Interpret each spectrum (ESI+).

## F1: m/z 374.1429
226.0689=10 C8H13NNaO5+
244.0794=47 C8H15NNaO6+
261.0948=2 C9H18NaO7+
374.1428=100 C14H25NNaO9+ precursor
Result: Ion C14H25NNaO9+, likely [M+Na]+ of C14H25NO9; structure open. Likely class: Organooxygen compounds. Elutes at 0.5 min.
Chance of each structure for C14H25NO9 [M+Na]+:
beta-Tyvp-(1->3)-GalpNAc, CC(=O)NC1C(O)OC(CO)C(O)C1OC1OC(C)C(O)CC1O 50%
CC(=O)NC1C(O)OC(CO)C(O)C1OC1OC(C)CC(O)C1O 18%
none of these 32%

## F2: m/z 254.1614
98.0606=2 C5H8NO+
125.0713=4 C6H9N2O+
163.0756=15
166.1341=5 C9H16N3+ (loss of C2H4N2O2)
167.1181=11 C9H15N2O+ (loss of C2H5N3O)
190.0866=5
194.1290=45 C10H16N3O+ (loss of CH4N2O)
195.1131=52 C10H15N2O2+ (loss of CH5N3)
208.0978=3
220.1082=4
237.1348=6 C11H17N4O2+ (loss of NH3)
254.1614=100 C11H20N5O2+ precursor
Result: The ion is C11H20N5O2+. Likely class: Carboxylic acids and derivatives. Elutes at 0.7 min.

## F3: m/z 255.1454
167.1182=11 C9H15N2O+ (loss of C2H4N2O2)
195.1131=100 C10H15N2O2+ (loss of CH4N2O)
238.1188=87 C11H16N3O3+ (loss of NH3)
Result: Ion C11H19N4O3+, likely [M+H]+ of C11H18N4O3; structure open. Elutes at 0.9 min.
Chance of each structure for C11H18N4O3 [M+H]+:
NC(=O)NCCCC1NC(=O)C2CCCN2C1=O (in silico) 22%
none of these 78%

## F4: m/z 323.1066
86.0970=3 C5H12N+
87.0270=2 C4H7S+
94.0656=3 C6H8N+
102.0557=6 C4H8NO2+
104.0533=5 C4H10NS+
130.0687=3 C6H12NS+
132.1023=2 C6H14NO2+
133.0322=12 C5H9O2S+
146.0603=7 C9H8NO+
164.0707=9 C9H10NO2+
174.0553=10 C10H8NO2+
176.0733=3
191.0819=6 C10H11N2O2+
192.0658=5 C10H10NO3+
229.0976=16 C13H13N2O2+ (loss of C2H6O2S)
234.0597=3 C12H12NO2S+ (loss of C3H7NO2)
277.1015=7 C14H17N2O2S+ (loss of CH2O2)
323.1065=100 C15H19N2O4S+ precursor
Result: Best ion formula, uncertain: C15H19N2O4S+. Likely class: Carboxylic acids and derivatives. Elutes at 4.1 min.

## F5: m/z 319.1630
204.1001=11 C10H15NNaO2+
222.1104=76 C10H17NNaO3+ (loss of C5H7NO)
271.1078=3
319.1632=100 C15H24N2NaO4+ precursor
Result: Ion C15H24N2NaO4+, likely [M+Na]+ of C15H24N2O4; structure open. Elutes at 4.5 min.

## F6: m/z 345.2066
123.0807=9 C8H11O+
133.1018=11 C10H13+
145.1016=9 C11H13+
147.1173=9 C11H15+
149.0963=12 C10H13O+
157.1017=9 C12H13+
159.1172=46 C12H15+
161.0963=39 C11H13O+
161.1328=53 C12H17+
171.1171=8 C13H15+
263.1787=7
269.1902=100 C19H25O+ (loss of C2H4O3)
270.1981=20 C19H26O+•
271.2066=15 C19H27O+ (loss of C2H2O3)
281.1906=23 C20H25O+ (loss of CH2O2 + H2O)
299.2007=58 C20H27O2+ (loss of CH2O2)
309.1844=9
345.2079=42 C21H29O4+ precursor
Result: The ion is C21H29O4+. Likely class: Steroids and steroid derivatives. Elutes at 5.2 min.

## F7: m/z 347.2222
119.0858=10 C9H11+
133.1014=11 C10H13+
135.1169=12 C10H15+
145.1012=33 C11H13+
147.1169=63 C11H15+
157.1019=11 C12H13+
159.1172=34 C12H15+
161.1325=21 C12H17+
163.1121=31 C11H15O+
233.1176=15 C14H17O3+
253.1951=67 C19H25+ (loss of C2H6O4)
254.2029=60 C19H26+•
265.1952=16 C20H25+ (loss of CH6O4)
271.2064=15 C19H27O+ (loss of C2H4O3)
283.2057=20 C20H27O+ (loss of CH2O2 + H2O)
311.2002=24 C21H27O2+ (loss of 2 H2O)
329.2115=100 C21H29O3+ (loss of H2O)
347.2216=13 C21H31O4+ precursor
Result: The ion is C21H31O4+. Likely class: Steroids and steroid derivatives. Elutes at 5.3 min.

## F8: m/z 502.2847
86.0971=54 C5H12N+
104.0534=84 C4H10NS+
119.9445=4
144.0811=100 C10H10N+
161.1074=39 C10H13N2+
183.1496=43 C10H19N2O+
201.1060=50 C9H17N2OS+
211.1447=26 C11H19N2O2+
229.1009=51
274.1919=84 C16H24N3O+
294.1828=7 C15H24N3O3+
309.2715=8
309.3019=5
324.1739=7 C16H26N3O2S+
342.1850=56
371.2454=46 C21H31N4O2+
502.2813=37 C26H40N5O3S+ precursor
Result: Ion C26H40N5O3S+, likely [M+H]+ of C26H39N5O3S; structure open. Likely class: Carboxylic acids and derivatives. Elutes at 6.2 min.
Chance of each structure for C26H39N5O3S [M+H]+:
CCC(C)C(NC(=O)C1CCCN1C(=O)C(N)CCSC)C(=O)NCCc1c[nH]c2ccccc12 (in silico) 12%
CSCCC(N)C(=O)N1CCCC1C(=O)NC(CC(C)C)C(=O)NCCc1c[nH]c2ccccc12 (in silico) 6%
none of these 82%

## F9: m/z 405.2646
81.0705=8
93.0704=9 C7H9+
95.0861=18 C7H11+
119.0857=8 C9H11+
157.1011=11 C12H13+
159.1172=10 C12H15+
209.1324=9 C16H17+
243.1385=9 C16H19O2+
305.2267=12 C23H29+
309.2768=8
323.2368=9 C23H31O+ (loss of CH6O4)
333.2215=25 C24H29O+ (loss of H8O4)
341.2487=11 C23H33O2+ (loss of CH2O2 + H2O)
351.2319=75 C24H31O2+ (loss of 3 H2O)
369.2426=100 C24H33O3+ (loss of 2 H2O)
387.2535=67 C24H35O4+ (loss of H2O)
390.1943=28
405.2700=67
Result: Level 3: C24H36O5 | [M+H]+ | 3a-7,12-diketo-cholanic-acid or isomer | CC(CCC(=O)O)C1CCC2C3C(=O)CC4CC(O)CCC4(C)C3CC(=O)C12C. Belongs to Lipids and lipid-like molecules > Steroids and steroid derivatives. Elutes at 6.3 min.

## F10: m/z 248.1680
81.0706=9 C6H9+
83.0862=5 C6H11+
93.0705=10 C7H9+
95.0862=10 C7H11+
97.0654=14 C6H9O+
107.0860=14 C8H11+
109.1020=5 C8H13+
111.0809=5 C7H11O+
111.1172=6 C8H15+
135.1171=57 C10H15+
143.0894=5 C8H15S+
153.1277=72 C10H17O+ (loss of C2H9NOS)
171.1383=18 C10H19O2+ (loss of C2H7NS)
231.1416=100 C12H23O2S+ (loss of NH3)
Result: The ion is C12H26NO2S+. Elutes at 6.3 min.

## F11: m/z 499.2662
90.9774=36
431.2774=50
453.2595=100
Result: Unknown. Elutes at 6.9 min.

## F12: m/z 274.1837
81.0706=36 C6H9+
91.0549=5 C7H7+
93.0703=4 C7H9+
95.0862=37 C7H11+
105.0705=8 C8H9+
107.0862=5 C8H11+
119.0860=16 C9H11+
121.1015=6 C9H13+
123.0807=5 C8H11O+
133.1014=11 C10H13+
135.1172=18 C10H15+
137.1328=100 C10H17+
161.1327=52 C12H17+
179.1433=45 C12H19O+ (loss of C2H9NOS)
197.1535=5 C12H21O2+ (loss of C2H7NS)
257.1573=19 C14H25O2S+ (loss of NH3)
Result: The ion is C14H28NO2S+. Elutes at 7.0 min.

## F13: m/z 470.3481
107.0862=12 C8H11+
133.1015=10 C10H13+
145.1015=9 C11H13+
159.1172=12 C12H15+
185.1326=11 C14H17+
211.1480=9 C16H19+
247.1693=13 C16H23O2+
257.1915=10 C18H25O+
261.1854=15
355.2637=26 C24H35O2+
363.2684=22
381.2792=100 C26H37O2+ (loss of H11NO4)
399.2897=97 C26H39O3+ (loss of H9NO3)
417.3006=50 C26H41O4+ (loss of 2 H2O + NH3)
447.2394=9
448.2455=10
465.2514=9
466.2560=11
Result: Ion C26H48NO6+, likely [M+NH4]+ of C26H44O6; structure open. Likely class: Steroids and steroid derivatives. Elutes at 7.0 min.
Chance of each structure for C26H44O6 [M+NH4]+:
CCC1C(O)C2C(CC(O)C3(C)C2CC(O)C3C(C)CCC(=O)O)C2(C)CCC(O)CC12 10%
CCC1C(O)C2C(CC(O)C3(C)C(CCC(CO)C(=O)O)CCC23)C2(C)CCC(O)CC12 3%
CCC1C(O)C2C(CC(O)C3(C)C(C(C)CC(O)C(=O)O)CCC23)C2(C)CCC(O)CC12 3%
CC(O)C1C(O)C2C(CC(O)C3(C)C(C(C)CCC(=O)O)CCC23)C2(C)CCC(O)CC12 (in silico) 3%
none of these 81%

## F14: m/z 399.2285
107.0497=20 C7H7O+
108.0814=17 C7H10N+
126.0919=8 C7H12NO+
133.1019=4 C10H13+
150.0915=16 C9H12NO+
168.1022=100 C9H14NO2+
180.1028=6 C10H14NO2+
194.9365=5
214.1227=18 C14H16NO+
256.1351=5 C16H18NO2+
261.1864=5 C17H25O2+
262.9237=7
274.1440=67 C16H20NO3+
275.1761=21 C16H23N2O2+
293.1863=33 C16H25N2O3+
339.2058=7
381.2794=5
399.2289=15 C23H31N2O4+ precursor
Result: Ion C23H31N2O4+, likely [M+H]+ of C23H30N2O4; structure open. Elutes at 7.0 min.

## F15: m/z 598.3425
88.0401=6 C3H6NO2+
114.0554=14 C5H8NO2+
133.0321=17 C5H9O2S+
162.0586=53 C6H12NO2S+
208.0641=100 C7H14NO4S+
355.2634=16 C24H35O2+
598.3373=5 C31H52NO8S+ precursor
Result: Ion C31H52NO8S+, likely [M+H]+ of C31H51NO8S; structure open. Likely class: Steroids and steroid derivatives. Elutes at 7.3 min.
Chance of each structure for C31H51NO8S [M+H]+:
CSCCC(NCC(=O)OC1CCC2(C)C(C1)CC(O)C1C2CC(O)C2(C)C(C(C)CCC(=O)O)CCC12)C(=O)O (in silico) 17%
none of these 83%

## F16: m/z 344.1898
81.0706=20 C6H9+
85.1019=10 C6H13+
88.0403=16 C3H6NO2+
95.0863=16 C7H11+
96.0450=13 C5H6NO+
99.0266=8 C5H7S+
139.0213=17 C7H7OS+
155.1431=44 C10H19O+
222.1855=99 C14H24NO+
223.1699=40 C14H23O2+
239.1467=100 C14H23OS+
240.1957=29 C14H26NO2+
258.1520=13 C13H24NO2S+ (loss of C4H6O2)
280.1740=25 C16H26NOS+ (loss of CH2O2 + H2O)
298.1836=8 C16H28NO2S+ (loss of CH2O2)
308.1678=7 C17H26NO2S+ (loss of 2 H2O)
326.1777=12
344.1894=85 C17H30NO4S+ precursor
Result: Ion C17H30NO4S+, likely [M+H]+ of C17H29NO4S; structure open. Likely class: Carboxylic acids and derivatives. Elutes at 7.4 min.

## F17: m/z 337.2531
157.1013=4 C12H13+
171.1173=5 C13H15+
183.1172=7 C14H15+
209.1328=100 C16H17+
223.1490=5 C17H19+
227.1432=57 C16H19O+
237.1645=5 C18H21+
293.2262=7 C22H29+ (loss of C2H4O)
319.2426=71 C24H31+ (loss of H2O)
337.2537=36 C24H33O+ precursor
Result: Best ion formula, uncertain: C24H33O+. Elutes at 7.6 min.

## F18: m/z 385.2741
93.0706=6 C7H9+
101.0601=8 C5H9O2+
107.0861=6 C8H11+
119.0859=7 C9H11+
121.1016=6 C9H13+
131.0861=6 C10H11+
145.1016=7 C11H13+
149.0966=10 C10H13O+
157.1017=8 C12H13+
159.1172=10 C12H15+
171.1172=6 C13H15+
173.1328=11 C13H17+
185.1330=6 C14H17+
211.1489=10 C16H19+
251.1800=9 C19H23+
266.2020=14
367.2632=89 C25H35O2+ (loss of H2O)
385.2741=100 C25H37O3+ precursor
Result: The ion is C25H37O3+. Likely class: Steroids and steroid derivatives. Elutes at 7.7 min.

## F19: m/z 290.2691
81.0706=4 C6H9+
83.0862=5 C6H11+
90.9773=7
93.0705=3 C7H9+
95.0861=7 C7H11+
97.1017=5 C7H13+
109.1014=5 C8H13+
121.1010=2 C9H13+
123.1174=2 C9H15+
221.9401=3
224.2377=6 C15H30N+ (loss of CH6O3)
226.2542=3 C15H32N+ (loss of CH2O2 + H2O)
236.2381=9 C16H30N+ (loss of 3 H2O)
237.2229=2 C16H29O+ (loss of 2 H2O + NH3)
242.2483=11 C15H32NO+ (loss of CH4O2)
254.2481=52 C16H32NO+ (loss of 2 H2O)
272.2585=51 C16H34NO2+ (loss of H2O)
290.2693=100 C16H36NO3+ precursor
Result: Ion C16H36NO3+, likely [M+H]+ of C16H35NO3; structure open. Elutes at 7.8 min.

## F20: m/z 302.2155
81.0706=44 C6H9+
83.0863=15 C6H11+
93.0707=10 C7H9+
95.0862=44 C7H11+
97.1017=13 C7H13+
105.0705=8 C8H9+
107.0860=14 C8H11+
109.1016=42 C8H13+
119.0858=13 C9H11+
123.1172=15 C9H15+
133.1016=23 C10H13+
137.0965=9 C9H13O+
147.1168=12 C11H15+
149.1329=8 C11H17+
165.1640=100 C12H21+
189.1640=78 C14H21+
207.1748=38 C14H23O+ (loss of C2H9NOS)
285.1888=23 C16H29O2S+ (loss of NH3)
Result: Best ion formula, uncertain: C16H32NO2S+. Elutes at 8.0 min.

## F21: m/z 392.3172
100.0762=10 C5H10NO+
105.0702=5 C8H9+
107.0860=6 C8H11+
121.1017=5 C9H13+
135.1172=10 C10H15+
145.1015=5 C11H13+
147.1171=6 C11H15+
149.0235=12 C8H5O3+
159.1168=5 C12H15+
161.1330=5 C12H17+
201.1630=7
203.1435=5 C14H19O+
211.1492=5 C16H19+
215.1796=11 C16H23+
229.1591=8
321.2583=25 C24H33+ (loss of H9NO3)
339.2683=43 C24H35O+ (loss of 2 H2O + NH3)
356.2956=100 C24H38NO+ (loss of 2 H2O)
Result: The ion is C24H42NO3+. Likely class: Steroids and steroid derivatives. Elutes at 8.0 min.

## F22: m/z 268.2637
79.0549=3 C6H7+
81.0706=5 C6H9+
82.0658=2 C5H8N+
83.0498=2 C5H7O+
83.0863=4 C6H11+
86.0606=2 C4H8NO+
90.9773=4
93.0705=4 C7H9+
95.0862=5 C7H11+
96.0814=2 C6H10N+
97.1018=3 C7H13+
107.0860=2 C8H11+
109.1017=2 C8H13+
121.1018=3 C9H13+
135.1170=2 C10H15+
238.2532=14 C16H32N+ (loss of CH2O)
250.2533=12 C17H32N+ (loss of H2O)
268.2638=100 C17H34NO+ precursor
Result: The ion is C17H34NO+. Elutes at 8.6 min.

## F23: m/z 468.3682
81.0706=6 C6H9+
95.0862=7 C7H11+
104.1075=11
109.1017=6 C8H13+
135.1172=8 C10H15+
147.1168=6 C11H15+
149.1329=5 C11H17+
161.1328=11 C12H17+
175.1483=6 C13H19+
184.0736=12 C9H12O4+•
189.1641=6 C14H21+
201.1643=7 C15H21+
203.1799=6 C15H23+
215.1794=10 C16H23+
243.2109=7 C18H27+
257.2256=6
397.3108=10 C27H41O2+ (loss of H9NO3)
415.3211=100 C27H43O3+ (loss of 2 H2O + NH3)
Result: The ion is C27H50NO5+. Likely class: Steroids and steroid derivatives. Elutes at 8.8 min.

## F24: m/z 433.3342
81.0706=20 C6H9+
95.0861=26 C7H11+
109.1017=14 C8H13+
119.0860=13 C9H11+
121.1017=14 C9H13+
133.1015=13 C10H13+
135.1172=16 C10H15+
147.1171=15 C11H15+
149.1328=15 C11H17+
161.1326=17 C12H17+
175.1486=14 C13H19+
189.1640=12 C14H21+
201.1639=13 C15H21+
215.1797=12 C16H23+
243.2117=11 C18H27+
379.3019=12 C27H39O+ (loss of 3 H2O)
397.3138=28
415.3215=100 C27H43O3+ (loss of H2O)
Result: The ion is C27H45O4+. Likely class: Steroids and steroid derivatives. Elutes at 8.8 min.

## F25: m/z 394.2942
81.0706=8 C6H9+
85.0291=57 C4H5O2+
93.0705=8 C7H9+
95.0861=7 C7H11+
96.0450=14 C5H6NO+
107.0859=5 C8H11+
109.1019=3 C8H13+
121.1014=7 C9H13+
144.1017=3 C7H14NO2+
157.0495=5 C7H9O4+
165.0915=13 C10H13O2+
179.0338=5 C9H7O4+
191.1796=4 C14H23+
230.1583=4
242.1573=3
288.0947=5
300.0964=3
394.2957=100 C23H40NO4+ precursor
Result: The ion is C23H40NO4+. Likely class: Fatty Acyls. Elutes at 8.8 min.

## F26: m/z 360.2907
80.0502=100 C5H6N+
104.0711=13 C4H10NO2+
360.2897=93 C23H38NO2+ precursor
Result: Ion C23H38NO2+, likely [M]+ of C23H38NO2; structure open. Elutes at 9.1 min.

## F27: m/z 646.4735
85.1019=20 C6H13+
87.0446=11 C4H7O2+
89.0604=100 C4H9O2+
117.0916=6 C6H13O2+
133.0862=45 C6H13O3+
177.1123=17 C8H17O4+
215.2011=7 C13H27O2+
259.2271=6 C15H31O3+
629.4427=5
646.4735=5 C31H68NO12+ precursor
Result: Level 3: related to the [M+NH4]+ ion of Polidocanol, CCCCCCCCCCCCOCCOCCOCCOCCOCCOCCOCCOCCOCCO, with +CH2O2 (+46.0055 Da). That gives C31H64O12 ([M+NH4]+). The link is tentative. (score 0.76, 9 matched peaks). Elutes at 9.1 min.

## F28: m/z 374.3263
100.0761=9 C5H10NO+
118.0867=100 C5H12NO2+
282.2799=13 C18H36NO+ (loss of C3H8O3)
300.2909=9 C18H38NO2+ (loss of C3H6O2)
308.2951=4 C20H38NO+ (loss of CH6O3)
356.2664=10
356.3169=8 C21H42NO3+ (loss of H2O)
374.3270=83 C21H44NO4+ precursor
Result: The ion is C21H44NO4+. Elutes at 9.1 min.

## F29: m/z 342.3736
83.0863=11 C6H11+
97.1020=6 C7H13+
156.1470=1
186.2220=29 C12H28N+
342.3734=100 C22H48NO+ precursor
Result: The ion is C22H48NO+. Elutes at 9.3 min.
Chance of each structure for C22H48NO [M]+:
CCCCCCCCCC[N+](C)(C)CCCCCCCCCCO (in silico) 13%
decyl-(2-hydroxydecyl)-dimethylazanium, CCCCCCCCCC[N+](C)(C)CC(O)CCCCCCCC 8%
none of these 79%

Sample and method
Organism: Mus musculus
Mass spectrometer: Q Exactive
Preparation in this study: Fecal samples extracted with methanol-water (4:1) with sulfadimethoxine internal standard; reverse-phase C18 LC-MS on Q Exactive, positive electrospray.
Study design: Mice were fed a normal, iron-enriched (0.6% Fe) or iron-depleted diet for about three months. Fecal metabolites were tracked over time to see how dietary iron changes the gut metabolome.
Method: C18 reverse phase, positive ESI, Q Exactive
Extract: methanol-water (4:1)
Treatment: iron-deficient diet
Material: feces
Time: day 96
Health: healthy
Project: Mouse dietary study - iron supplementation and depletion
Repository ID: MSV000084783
